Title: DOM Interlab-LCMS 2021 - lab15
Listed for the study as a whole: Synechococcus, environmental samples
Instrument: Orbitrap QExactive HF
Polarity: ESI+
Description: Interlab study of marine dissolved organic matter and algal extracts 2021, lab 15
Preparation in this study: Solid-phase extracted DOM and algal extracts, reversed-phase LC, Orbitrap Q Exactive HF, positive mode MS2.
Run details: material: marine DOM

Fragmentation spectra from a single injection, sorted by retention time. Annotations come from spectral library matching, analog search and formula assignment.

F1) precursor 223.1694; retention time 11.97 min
mz 83.0497 abund 4 C5H7O+ loss of C9H16O, mz 111.0445 abund 13 C6H7O2+ loss of C8H16, mz 125.0600 abund 11 C7H9O2+ loss of C7H14, mz 129.0548 abund 9, mz 139.0755 abund 8 C8H11O2+ loss of C6H12, mz 153.0911 abund 7 C9H13O2+ loss of C5H10, mz 163.1483 abund 4 C12H19+ loss of C2H4O2, mz 167.0857 abund 4, mz 167.1067 abund 6 C10H15O2+ loss of C4H8, mz 181.1013 abund 5, mz 195.1169 abund 8, mz 205.1588 abund 6 C14H21O+ loss of H2O, mz 208.1247 abund 6, mz 223.1692 abund 100 C14H23O2+ precursor
Interpretation: Composition C14H23O2+; not identified further.

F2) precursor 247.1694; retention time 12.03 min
mz 119.0858 abund 3 C9H11+ loss of C7H12O2, mz 131.0857 abund 4 C10H11+ loss of C6H12O2, mz 145.1013 abund 23 C11H13+ loss of C5H10O2, mz 147.1169 abund 3 C11H15+ loss of C5H8O2, mz 159.1169 abund 23 C12H15+ loss of C4H8O2, mz 163.1117 abund 3 C11H15O+ loss of C5H8O, mz 173.1326 abund 4 C13H17+ loss of C3H6O2, mz 177.0910 abund 2 C11H13O2+ loss of C5H10, mz 191.1067 abund 16 C12H15O2+ loss of C4H8, mz 201.1638 abund 27 C15H21+ loss of CH2O2, mz 205.1224 abund 8 C13H17O2+ loss of C3H6, mz 219.1744 abund 4 C15H23O+ loss of CO, mz 229.1587 abund 3 C16H21O+ loss of H2O, mz 247.1694 abund 100 C16H23O2+ precursor
Interpretation: Composition C16H23O2+; not identified further.

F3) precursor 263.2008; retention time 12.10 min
mz 93.0705 abund 7 C7H9+ loss of C10H18O2, mz 95.0497 abund 9 C6H7O+ loss of C11H20O, mz 95.0861 abund 7 C7H11+ loss of C10H16O2, mz 107.0860 abund 8 C8H11+ loss of C9H16O2, mz 109.1017 abund 6 C8H13+ loss of C9H14O2, mz 121.1015 abund 15 C9H13+ loss of C8H14O2, mz 133.1014 abund 6 C10H13+ loss of C7H14O2, mz 135.1170 abund 9 C10H15+ loss of C7H12O2, mz 147.1171 abund 6 C11H15+ loss of C6H12O2, mz 221.1325 abund 8, mz 235.1481 abund 6, mz 245.1901 abund 7 C17H25O+ loss of H2O, mz 248.1198 abund 6, mz 263.2008 abund 100 C17H27O2+ precursor
Interpretation: Composition C17H27O2+; not identified further.

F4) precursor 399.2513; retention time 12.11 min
mz 55.0550 abund 17 C4H7+, mz 57.0706 abund 38 C4H9+ from *CCCC, mz 83.0861 abund 23 C6H11+, mz 98.9847 abund 10 H4O4P+, mz 101.0966 abund 38 C6H13O+ from *CCOCCCC, mz 142.1228 abund 5, mz 143.0104 abund 10 C2H8O5P+, mz 199.0730 abund 100 C6H16O5P+, mz 299.1619 abund 51 C12H28O6P+ from *OP(=O)(OCCOCCCC)OCCOCCCC, mz 303.3480 abund 5, mz 358.1501 abund 7, mz 367.1904 abund 6, mz 381.2053 abund 6, mz 399.2513 abund 48 C18H40O7P+ precursor
Interpretation: Best structure, with high confidence: Tri(butoxyethyl)phosphate, CCCCOCCOP(=O)(OCCOCCCC)OCCOCCCC (C18H39O7P, [M+H]+). Likely class: Organic phosphoric acids and derivatives.
Candidates for C18H39O7P [M+H]+, with the chance of each: Tri(butoxyethyl)phosphate, CCCCOCCOP(=O)(OCCOCCCC)OCCOCCCC (0.94); not listed (0.06)

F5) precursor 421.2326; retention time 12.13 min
mz 141.0885 abund 1, mz 146.9819 abund 18 C2H5NaO4P+, mz 203.0445 abund 4 C6H13NaO4P+, mz 217.9897 abund 1, mz 218.0027 abund 1, mz 221.0550 abund 7 C6H15NaO5P+, mz 247.0699 abund 1, mz 303.3343 abund 3, mz 321.1438 abund 23 C12H27NaO6P+ loss of C6H12O, mz 421.2324 abund 100 C18H39NaO7P+ precursor
Interpretation: Likely formula C18H39O7P ([M+Na]+, ion C18H39NaO7P+). Likely class: Organic phosphoric acids and derivatives.
Candidates for C18H39O7P [M+Na]+, with the chance of each: Tri(butoxyethyl)phosphate, CCCCOCCOP(=O)(OCCOCCCC)OCCOCCCC (0.17); not listed (0.83)

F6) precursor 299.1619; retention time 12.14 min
mz 55.0550 abund 18 C4H7+, mz 57.0707 abund 42 C4H9+ from *CCCC, mz 59.0499 abund 4 C3H7O+, mz 83.0861 abund 22 C6H11+, mz 98.9847 abund 9 H4O4P+, mz 101.0966 abund 50 C6H13O+ from *CCOCCCC, mz 125.0001 abund 4, mz 142.1228 abund 5, mz 143.0104 abund 13 C2H8O5P+ loss of C10H20O, mz 199.0731 abund 100 C6H16O5P+ from *OP(=O)(O)OCCOCCCC, mz 225.0893 abund 2, mz 239.1430 abund 2, mz 243.0992 abund 3 C8H20O6P+ from *OCCOP(=O)(O)OCCOCCCC, mz 299.1622 abund 55 C12H28O6P+ precursor
Interpretation: Putatively Bis(2-butoxyethyl) hydrogen phosphate (C12H27O6P, [M+H]+): CCCCOCCOP(=O)(O)OCCOCCCC May be an in-source fragment of F4.

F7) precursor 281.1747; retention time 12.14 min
mz 93.0703 abund 10 C7H9+ loss of C9H16O4, mz 95.0861 abund 11 C7H11+ loss of C9H14O4, mz 109.1015 abund 8 C8H13+ loss of C8H12O4, mz 121.1016 abund 9 C9H13+ loss of C7H12O4, mz 165.0910 abund 9 C10H13O2+ loss of C6H12O2, mz 207.1380 abund 38 C13H19O2+ loss of C3H6O2, mz 221.1326 abund 17, mz 225.1275 abund 8, mz 235.1482 abund 10, mz 239.1431 abund 9, mz 249.1486 abund 100 C15H21O3+ loss of CH4O, mz 253.1590 abund 10, mz 263.2006 abund 72, mz 281.1740 abund 46 C16H25O4+ precursor
Interpretation: Composition C16H25O4+; not identified further.

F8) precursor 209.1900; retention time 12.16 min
mz 83.0498 abund 4 C5H7O+ loss of C9H18, mz 95.0861 abund 6 C7H11+ loss of C7H14O, mz 97.0654 abund 5 C6H9O+ loss of C8H16, mz 109.1017 abund 4 C8H13+ loss of C6H12O, mz 111.0809 abund 7 C7H11O+ loss of C7H14, mz 125.0964 abund 7 C8H13O+ loss of C6H12, mz 135.1170 abund 5 C10H15+ loss of C4H10O, mz 139.1119 abund 4 C9H15O+ loss of C5H10, mz 153.1275 abund 9 C10H17O+ loss of C4H8, mz 167.1432 abund 13 C11H19O+ loss of C3H6, mz 181.1012 abund 5, mz 191.1794 abund 3 C14H23+ loss of H2O, mz 194.1093 abund 6, mz 209.1902 abund 100 C14H25O+ precursor
Interpretation: Composition C14H25O+; not identified further. Likely class: Organooxygen compounds.

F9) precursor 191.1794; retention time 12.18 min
mz 81.0705 abund 7 C6H9+ loss of C8H14, mz 93.0704 abund 12 C7H9+ loss of C7H14, mz 95.0860 abund 10 C7H11+ loss of C7H12, mz 107.0860 abund 20 C8H11+ loss of C6H12, mz 109.1016 abund 12 C8H13+ loss of C6H10, mz 121.1015 abund 30 C9H13+ loss of C5H10, mz 131.0857 abund 7, mz 135.0806 abund 6, mz 135.1170 abund 35 C10H15+ loss of C4H8, mz 145.1013 abund 9, mz 149.0962 abund 6, mz 149.1326 abund 17 C11H17+ loss of C3H6, mz 163.0755 abund 7, mz 191.1795 abund 100 C14H23+ precursor
Interpretation: Composition C14H23+; not identified further.

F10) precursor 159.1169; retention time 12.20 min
mz 91.0548 abund 2 C7H7+ loss of C5H8, mz 105.0703 abund 2 C8H9+ loss of C4H6, mz 117.0702 abund 8 C9H9+ loss of C3H6, mz 117.9599 abund 1, mz 119.0858 abund 1 C9H11+ loss of C3H4, mz 129.0701 abund 1 C10H9+ loss of C2H6, mz 130.0780 abund 1, mz 131.0857 abund 15 C10H11+ loss of C2H4, mz 135.9702 abund 1, mz 141.0700 abund 1, mz 144.0570 abund 1, mz 144.0935 abund 4 C11H12+•, mz 157.1013 abund 1, mz 159.1171 abund 100 C12H15+ precursor
Interpretation: Composition C12H15+; not identified further.

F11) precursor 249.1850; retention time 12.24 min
mz 93.0704 abund 5 C7H9+ loss of C9H16O2, mz 95.0860 abund 5 C7H11+ loss of C9H14O2, mz 107.0859 abund 6 C8H11+ loss of C8H14O2, mz 121.1014 abund 13 C9H13+ loss of C7H12O2, mz 133.1013 abund 5 C10H13+ loss of C6H12O2, mz 135.1169 abund 6 C10H15+ loss of C6H10O2, mz 147.1168 abund 5 C11H15+ loss of C5H10O2, mz 193.1224 abund 5 C12H17O2+ loss of C4H8, mz 207.1170 abund 6, mz 207.1379 abund 9 C13H19O2+ loss of C3H6, mz 221.1324 abund 6, mz 231.1743 abund 6 C16H23O+ loss of H2O, mz 234.1404 abund 5, mz 249.1847 abund 100 C16H25O2+ precursor
Interpretation: Composition C16H25O2+; not identified further.

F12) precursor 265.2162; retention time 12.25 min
mz 67.0549 abund 14 C5H7+ loss of C12H22O2, mz 81.0705 abund 35 C6H9+ loss of C11H20O2, mz 95.0860 abund 40 C7H11+ loss of C10H18O2, mz 109.1015 abund 29 C8H13+ loss of C9H16O2, mz 121.1015 abund 15 C9H13+ loss of C8H16O2, mz 123.1171 abund 17 C9H15+ loss of C8H14O2, mz 195.1168 abund 14, mz 209.1324 abund 18, mz 223.1117 abund 19, mz 223.1480 abund 18, mz 237.1276 abund 19, mz 247.1479 abund 21, mz 250.1348 abund 14, mz 265.2160 abund 100 C17H29O2+ precursor
Interpretation: Composition C17H29O2+; not identified further.

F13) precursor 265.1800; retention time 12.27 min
mz 81.0705 abund 6 C6H9+ loss of C10H16O3, mz 95.0861 abund 6 C7H11+ loss of C9H14O3, mz 109.1016 abund 4 C8H13+ loss of C8H12O3, mz 111.0444 abund 8 C6H7O2+ loss of C10H18O, mz 125.0599 abund 5 C7H9O2+ loss of C9H16O, mz 129.0548 abund 6 C6H9O3+ loss of C10H16, mz 139.0753 abund 4 C8H11O2+ loss of C8H14O, mz 153.0911 abund 4 C9H13O2+ loss of C7H12O, mz 165.0911 abund 4 C10H13O2+ loss of C6H12O, mz 219.1743 abund 4 C15H23O+ loss of CH2O2, mz 229.1586 abund 5 C16H21O+ loss of 2 H2O, mz 237.1848 abund 7 C15H25O2+ loss of CO, mz 247.1691 abund 5, mz 265.1799 abund 100 C16H25O3+ precursor
Interpretation: Ion formula probably C16H25O3+.

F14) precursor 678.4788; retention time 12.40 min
mz 57.0706 abund 17 C4H9+, mz 71.0863 abund 35 C5H11+, mz 85.1018 abund 28 C6H13+, mz 87.0447 abund 21 C4H7O2+, mz 89.0603 abund 98 C4H9O2+, mz 121.0651 abund 18 C8H9O+, mz 131.0706 abund 12 C6H11O3+, mz 133.0861 abund 100 C6H13O3+, mz 165.0911 abund 13 C10H13O2+, mz 177.1122 abund 36 C8H17O4+, mz 247.2057 abund 37 C17H27O+, mz 291.2319 abund 53 C19H31O2+, mz 661.4517 abund 17, mz 678.4805 abund 19 C35H68NO11+ precursor
Interpretation: Composition C35H68NO11+; not identified further.

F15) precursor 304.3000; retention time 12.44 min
mz 58.0659 abund 4 C3H8N+, mz 91.0548 abund 17 C7H7+, mz 212.2374 abund 15 C14H30N+ loss of C7H8, mz 304.3002 abund 100 C21H38N+ precursor
Interpretation: [M]+ of C21H38N: Benzododecinium, CCCCCCCCCCCC[N+](C)(C)Cc1ccccc1, or an isomer much like it. Likely class: Benzene and substituted derivatives.
Candidates for C21H38N [M]+, with the chance of each: Benzododecinium, CCCCCCCCCCCC[N+](C)(C)Cc1ccccc1 (0.97); not listed (0.03)

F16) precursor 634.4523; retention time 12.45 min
mz 71.0862 abund 29 C5H11+, mz 85.1017 abund 15 C6H13+, mz 87.0446 abund 13 C4H7O2+, mz 89.0603 abund 100 C4H9O2+, mz 121.0651 abund 24 C8H9O+, mz 133.0861 abund 85 C6H13O3+, mz 147.0804 abund 16 C10H11O+, mz 165.0912 abund 20 C10H13O2+, mz 177.1120 abund 29 C8H17O4+, mz 247.2058 abund 32 C17H27O+, mz 291.2323 abund 59 C19H31O2+, mz 303.3450 abund 13, mz 335.2580 abund 17 C21H35O3+, mz 617.4271 abund 31 C33H61O10+ loss of NH3
Interpretation: Composition C33H64NO10+; not identified further.

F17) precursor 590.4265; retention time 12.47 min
mz 57.0706 abund 14 C4H9+, mz 71.0862 abund 42 C5H11+, mz 85.1018 abund 23 C6H13+, mz 87.0445 abund 12 C4H7O2+, mz 89.0602 abund 99, mz 121.0652 abund 29 C8H9O+, mz 133.0860 abund 100, mz 147.0804 abund 14 C10H11O+, mz 165.0908 abund 21 C10H13O2+, mz 177.1120 abund 33, mz 247.2060 abund 41 C17H27O+, mz 291.2321 abund 60 C19H31O2+, mz 447.2581 abund 16, mz 573.4000 abund 24 C31H57O9+ loss of NH3
Interpretation: Composition C31H60NO9+; not identified further. Likely class: Phenol ethers.

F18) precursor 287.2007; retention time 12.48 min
mz 145.1012 abund 4 C11H13+ loss of C8H14O2, mz 157.1013 abund 4 C12H13+ loss of C7H14O2, mz 159.1171 abund 7 C12H15+ loss of C7H12O2, mz 171.1169 abund 8 C13H15+ loss of C6H12O2, mz 173.1326 abund 5 C13H17+ loss of C6H10O2, mz 185.1326 abund 6 C14H17+ loss of C5H10O2, mz 211.1484 abund 4 C16H19+ loss of C3H8O2, mz 213.1275 abund 5 C15H17O+ loss of C4H10O, mz 213.1638 abund 19 C16H21+ loss of C3H6O2, mz 227.1431 abund 6 C16H19O+ loss of C3H8O, mz 227.1794 abund 9 C17H23+ loss of C2H4O2, mz 237.1636 abund 5 C18H21+ loss of CH6O2, mz 255.1742 abund 10 C18H23O+ loss of CH4O, mz 287.2005 abund 100 C19H27O2+ precursor
Interpretation: Composition C19H27O2+; not identified further.

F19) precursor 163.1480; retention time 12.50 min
mz 55.0550 abund 1, mz 67.0549 abund 2 C5H7+ loss of C7H12, mz 69.0706 abund 3 C5H9+ loss of C7H10, mz 79.0548 abund 4 C6H7+ loss of C6H12, mz 81.0705 abund 12 C6H9+ loss of C6H10, mz 83.0861 abund 4 C6H11+ loss of C6H8, mz 93.0704 abund 14 C7H9+ loss of C5H10, mz 95.0861 abund 11 C7H11+ loss of C5H8, mz 107.0860 abund 30 C8H11+ loss of C4H8, mz 109.1016 abund 1, mz 121.1015 abund 26 C9H13+ loss of C3H6, mz 135.0805 abund 1, mz 135.1169 abund 8 C10H15+ loss of C2H4, mz 163.1483 abund 100 C12H19+ precursor
Interpretation: Composition C12H19+; not identified further.

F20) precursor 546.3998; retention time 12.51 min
mz 71.0862 abund 39 C5H11+, mz 85.1019 abund 23 C6H13+, mz 89.0603 abund 100, mz 121.0651 abund 31 C8H9O+, mz 133.0862 abund 71, mz 165.0912 abund 31 C10H13O2+, mz 177.1126 abund 28, mz 219.1921 abund 28, mz 247.2053 abund 34, mz 291.2320 abund 61 C19H31O2+, mz 303.3273 abund 21, mz 403.2334 abund 38 C20H35O8+ loss of C9H21N, mz 528.4774 abund 31, mz 529.3738 abund 52 C29H53O8+ loss of NH3
Interpretation: Composition C29H56NO8+; not identified further.

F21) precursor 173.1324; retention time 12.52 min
mz 81.0705 abund 1, mz 91.0548 abund 2 C7H7+ loss of C6H10, mz 93.0704 abund 1, mz 95.0860 abund 1, mz 105.0704 abund 2 C8H9+ loss of C5H8, mz 117.0702 abund 3 C9H9+ loss of C4H8, mz 119.0858 abund 1 C9H11+ loss of C4H6, mz 131.0857 abund 21 C10H11+ loss of C3H6, mz 145.0647 abund 1, mz 145.1012 abund 9 C11H13+ loss of C2H4, mz 158.0727 abund 1, mz 158.1092 abund 1, mz 171.1169 abund 1, mz 173.1327 abund 100 C13H17+ precursor
Interpretation: Composition C13H17+; not identified further.

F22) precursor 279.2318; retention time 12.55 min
mz 67.0550 abund 19 C5H7+, mz 81.0705 abund 41 C6H9+ loss of C12H22O2, mz 95.0861 abund 48 C7H11+ loss of C11H20O2, mz 109.1016 abund 29 C8H13+ loss of C10H18O2, mz 111.0445 abund 15 C6H7O2+ loss of C12H24, mz 121.1015 abund 14 C9H13+ loss of C9H18O2, mz 123.1171 abund 22 C9H15+ loss of C9H16O2, mz 125.0601 abund 13 C7H9O2+ loss of C11H22, mz 129.0550 abund 12, mz 135.1170 abund 15 C10H15+ loss of C8H16O2, mz 219.0567 abund 15, mz 237.1275 abund 13, mz 247.2061 abund 14 C17H27O+ loss of CH4O, mz 279.2317 abund 100 C18H31O2+ precursor
Interpretation: Composition C18H31O2+; not identified further.

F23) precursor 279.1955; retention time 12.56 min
mz 81.0705 abund 6 C6H9+ loss of C11H18O3, mz 95.0861 abund 8 C7H11+ loss of C10H16O3, mz 109.1016 abund 5 C8H13+ loss of C9H14O3, mz 111.0445 abund 8 C6H7O2+ loss of C11H20O, mz 121.1014 abund 3 C9H13+ loss of C8H14O3, mz 125.0600 abund 6 C7H9O2+ loss of C10H18O, mz 129.0549 abund 6 C6H9O3+ loss of C11H18, mz 139.0754 abund 4 C8H11O2+ loss of C9H16O, mz 153.0911 abund 3 C9H13O2+ loss of C8H14O, mz 233.1900 abund 3 C16H25O+ loss of CH2O2, mz 243.1744 abund 3 C17H23O+ loss of 2 H2O, mz 251.2006 abund 5 C16H27O2+ loss of CO, mz 261.1850 abund 5 C17H25O2+ loss of H2O, mz 279.1948 abund 100 C17H27O3+ precursor
Interpretation: Composition C17H27O3+; not identified further.

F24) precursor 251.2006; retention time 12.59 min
mz 81.0705 abund 4 C6H9+ loss of C10H18O2, mz 95.0861 abund 6 C7H11+ loss of C9H16O2, mz 109.1016 abund 4 C8H13+ loss of C8H14O2, mz 111.0445 abund 8 C6H7O2+ loss of C10H20, mz 125.0600 abund 8 C7H9O2+ loss of C9H18, mz 129.0549 abund 7, mz 139.0755 abund 7 C8H11O2+ loss of C8H16, mz 153.0912 abund 6 C9H13O2+ loss of C7H14, mz 167.1068 abund 5 C10H15O2+ loss of C6H12, mz 181.1223 abund 4 C11H17O2+ loss of C5H10, mz 195.1170 abund 4, mz 209.1327 abund 5, mz 233.1902 abund 6 C16H25O+ loss of H2O, mz 251.2004 abund 100 C16H27O2+ precursor
Interpretation: Composition C16H27O2+; not identified further.

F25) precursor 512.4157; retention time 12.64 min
mz 81.0199 abund 5, mz 89.0602 abund 100 C4H9O2+, mz 95.0861 abund 8 C7H11+, mz 130.0866 abund 7, mz 131.1276 abund 5, mz 133.0859 abund 86 C6H13O3+, mz 135.0810 abund 5 C9H11O+, mz 177.1123 abund 30 C8H17O4+, mz 225.8748 abund 5, mz 267.2873 abund 5, mz 276.7775 abund 5, mz 283.1748 abund 8, mz 303.3400 abund 22, mz 327.2012 abund 92 C14H31O8+ loss of C12H27N
Interpretation: Likely formula C26H54O8 ([M+NH4]+, ion C26H58NO8+). Likely class: Organooxygen compounds.
Candidates for C26H54O8 [M+NH4]+, with the chance of each: Dodecylheptaglycol, CCCCCCCCCCCCOCCOCCOCCOCCOCCOCCOCCO (0.30); CCCCCCCCCCC(C)OCCOCCOCCOCCOCCOCCOCCO (in silico) (0.05); not listed (0.65)

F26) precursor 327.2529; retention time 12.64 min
mz 89.0603 abund 70, mz 95.0165 abund 62, mz 95.0860 abund 17 C7H11+, mz 118.0322 abund 31, mz 133.0862 abund 39, mz 145.1016 abund 19 C11H13+ loss of C8H22O4, mz 157.1012 abund 15 C12H13+ loss of C7H22O4, mz 171.1168 abund 14 C13H15+ loss of C6H20O4, mz 197.1329 abund 16, mz 253.1588 abund 22, mz 267.1380 abund 20, mz 267.1744 abund 24, mz 309.2214 abund 15, mz 327.2510 abund 100 C19H35O4+ precursor
Interpretation: Composition C19H35O4+; not identified further. Another ion of the same compound would help confirm this.

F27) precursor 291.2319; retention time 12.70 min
mz 67.0550 abund 6 C5H7+, mz 81.0705 abund 9 C6H9+, mz 93.0705 abund 8 C7H9+ loss of C12H22O2, mz 95.0861 abund 8 C7H11+ loss of C12H20O2, mz 107.0860 abund 11 C8H11+ loss of C11H20O2, mz 109.1017 abund 6 C8H13+ loss of C11H18O2, mz 121.1016 abund 22 C9H13+ loss of C10H18O2, mz 135.1171 abund 12 C10H15+ loss of C9H16O2, mz 149.1328 abund 7 C11H17+ loss of C8H14O2, mz 151.1120 abund 7 C10H15O+ loss of C9H16O, mz 165.0912 abund 7 C10H13O2+ loss of C9H18, mz 245.1904 abund 8 C17H25O+ loss of C2H6O, mz 273.2214 abund 5 C19H29O+ loss of H2O, mz 291.2320 abund 100 C19H31O2+ precursor
Interpretation: Composition C19H31O2+; not identified further.

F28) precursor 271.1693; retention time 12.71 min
mz 145.1012 abund 1 C11H13+ loss of C7H10O2, mz 159.1169 abund 1 C12H15+ loss of C6H8O2, mz 183.1171 abund 1 C14H15+ loss of C4H8O2, mz 187.1118 abund 1 C13H15O+ loss of C5H8O, mz 197.1321 abund 1, mz 201.0910 abund 2 C13H13O2+ loss of C5H10, mz 211.1118 abund 1 C15H15O+ loss of C3H8O, mz 211.1483 abund 1 C16H19+ loss of C2H4O2, mz 225.1639 abund 1 C17H21+ loss of CH2O2, mz 241.1222 abund 1 C16H17O2+ loss of C2H6, mz 243.1740 abund 1, mz 253.1591 abund 1 C18H21O+ loss of H2O, mz 256.1459 abund 1 C17H20O2+•, mz 271.1694 abund 100 C18H23O2+ precursor
Interpretation: Composition C18H23O2+; not identified further.

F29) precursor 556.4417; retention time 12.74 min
mz 57.0706 abund 17 C4H9+, mz 71.0862 abund 23 C5H11+, mz 85.1018 abund 18 C6H13+, mz 89.0603 abund 100 C4H9O2+, mz 117.0914 abund 7 C6H13O2+, mz 130.0867 abund 9, mz 133.0861 abund 72 C6H13O3+, mz 177.1124 abund 31 C8H17O4+, mz 257.2477 abund 9 C16H33O2+, mz 270.2794 abund 12 C17H36NO+, mz 303.3359 abund 17, mz 371.2273 abund 20, mz 520.4161 abund 16, mz 539.4156 abund 16 C28H59O9+ loss of NH3
Interpretation: Composition C28H62NO9+; not identified further. Likely class: Organooxygen compounds.

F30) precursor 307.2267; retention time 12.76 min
mz 67.0550 abund 7 C5H7+, mz 81.0705 abund 14 C6H9+, mz 93.0705 abund 6 C7H9+, mz 95.0861 abund 14 C7H11+, mz 107.0859 abund 7 C8H11+, mz 109.1016 abund 10 C8H13+ loss of C11H18O3, mz 121.1015 abund 8 C9H13+ loss of C10H18O3, mz 133.1014 abund 5 C10H13+ loss of C9H18O3, mz 135.1169 abund 8 C10H15+ loss of C9H16O3, mz 147.1169 abund 5 C11H15+ loss of C8H16O3, mz 261.2213 abund 8 C18H29O+ loss of CH2O2, mz 279.2318 abund 7 C18H31O2+ loss of CO, mz 289.2160 abund 12, mz 307.2265 abund 100 C19H31O3+ precursor
Interpretation: Composition C19H31O3+; not identified further.
